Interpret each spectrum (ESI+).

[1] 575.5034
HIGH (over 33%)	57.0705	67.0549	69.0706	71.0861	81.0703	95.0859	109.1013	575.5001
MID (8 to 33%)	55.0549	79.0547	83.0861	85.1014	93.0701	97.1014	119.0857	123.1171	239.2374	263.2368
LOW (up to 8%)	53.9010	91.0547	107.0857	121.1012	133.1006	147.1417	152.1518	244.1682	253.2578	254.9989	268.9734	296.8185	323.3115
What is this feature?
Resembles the [M+H-H2O]+ spectrum of DG 34:1 (m/z 577.5190); the precursor differs by -H2. That gives C37H67O4+. The formula is firmer than the structure. RT 9 s.

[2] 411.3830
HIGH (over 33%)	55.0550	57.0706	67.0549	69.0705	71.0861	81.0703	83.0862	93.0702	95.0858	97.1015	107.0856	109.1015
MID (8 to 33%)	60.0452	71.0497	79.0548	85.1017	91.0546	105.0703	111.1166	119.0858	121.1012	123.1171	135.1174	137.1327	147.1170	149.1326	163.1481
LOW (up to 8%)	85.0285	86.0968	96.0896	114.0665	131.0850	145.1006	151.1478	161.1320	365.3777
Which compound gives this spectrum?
The ion is C26H51O3+. RT 10 s.

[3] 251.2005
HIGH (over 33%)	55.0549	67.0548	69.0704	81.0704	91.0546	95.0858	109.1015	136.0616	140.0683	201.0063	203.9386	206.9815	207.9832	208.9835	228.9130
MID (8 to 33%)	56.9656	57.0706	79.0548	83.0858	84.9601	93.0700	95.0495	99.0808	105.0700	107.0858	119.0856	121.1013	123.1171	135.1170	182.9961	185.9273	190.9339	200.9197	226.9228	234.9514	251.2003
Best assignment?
The ion is C16H27O2+. RT 116 s.
Candidates for C16H26O2 [M+H]+, with the chance of each: Sclareolide, CC1(C)CCCC2(C)C1CCC1(C)OC(=O)CC12 10% | something else 90%

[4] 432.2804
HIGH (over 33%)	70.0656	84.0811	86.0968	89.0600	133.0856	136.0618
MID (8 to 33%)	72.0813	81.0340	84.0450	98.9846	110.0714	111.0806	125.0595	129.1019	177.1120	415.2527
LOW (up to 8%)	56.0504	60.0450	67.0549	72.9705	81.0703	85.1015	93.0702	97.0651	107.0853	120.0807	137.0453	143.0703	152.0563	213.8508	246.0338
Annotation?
The ion is C18H42NO10+. Likely class: Organooxygen compounds. RT 137 s.

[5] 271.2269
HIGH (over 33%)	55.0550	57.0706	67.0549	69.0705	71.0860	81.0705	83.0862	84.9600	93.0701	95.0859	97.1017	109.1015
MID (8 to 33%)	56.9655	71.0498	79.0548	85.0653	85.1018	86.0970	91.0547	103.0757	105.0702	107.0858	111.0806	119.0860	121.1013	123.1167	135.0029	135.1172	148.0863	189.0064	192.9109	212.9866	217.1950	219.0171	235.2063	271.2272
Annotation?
Formula only (level 4): ion C16H31O3+; adduct uncertain. RT 138 s.

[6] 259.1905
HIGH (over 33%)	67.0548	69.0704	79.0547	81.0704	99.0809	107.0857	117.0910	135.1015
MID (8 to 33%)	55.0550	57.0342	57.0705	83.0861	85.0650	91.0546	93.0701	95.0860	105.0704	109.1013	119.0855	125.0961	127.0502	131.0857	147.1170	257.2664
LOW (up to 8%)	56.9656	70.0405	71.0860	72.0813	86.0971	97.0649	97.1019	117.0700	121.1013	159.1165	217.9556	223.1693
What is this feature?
Ion C14H27O4+, likely [M+H]+ of C14H26O4; structure open. RT 154 s.

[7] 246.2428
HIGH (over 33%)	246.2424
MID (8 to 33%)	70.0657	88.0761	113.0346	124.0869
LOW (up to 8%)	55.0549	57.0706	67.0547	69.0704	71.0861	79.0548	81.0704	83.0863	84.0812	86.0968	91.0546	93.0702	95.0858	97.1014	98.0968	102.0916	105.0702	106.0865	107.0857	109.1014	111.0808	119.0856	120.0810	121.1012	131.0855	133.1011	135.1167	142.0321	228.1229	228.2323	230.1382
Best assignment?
The ion is C14H32NO2+. RT 155 s.

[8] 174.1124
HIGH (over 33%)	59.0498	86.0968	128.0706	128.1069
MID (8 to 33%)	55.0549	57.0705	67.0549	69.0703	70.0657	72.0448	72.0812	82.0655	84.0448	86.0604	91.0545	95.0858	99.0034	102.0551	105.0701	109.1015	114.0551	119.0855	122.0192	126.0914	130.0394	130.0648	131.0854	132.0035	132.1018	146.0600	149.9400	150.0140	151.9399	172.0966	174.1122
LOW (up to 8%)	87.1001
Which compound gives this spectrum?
Ion C8H16NO3+, likely [M+H]+ of C8H15NO3; structure open. RT 165 s.
Candidates for C8H15NO3 [M+H]+, with the chance of each: N-acetyl-l-leucine, CC(=O)NC(CC(C)C)C(=O)O 48% | N-Acetyl-allo-isoleucine, CCC(C)C(NC(C)=O)C(=O)O 10% | something else 42%

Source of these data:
Instrument: Q Exactive Plus
Method: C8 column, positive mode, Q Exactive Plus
Run type: blank
Study: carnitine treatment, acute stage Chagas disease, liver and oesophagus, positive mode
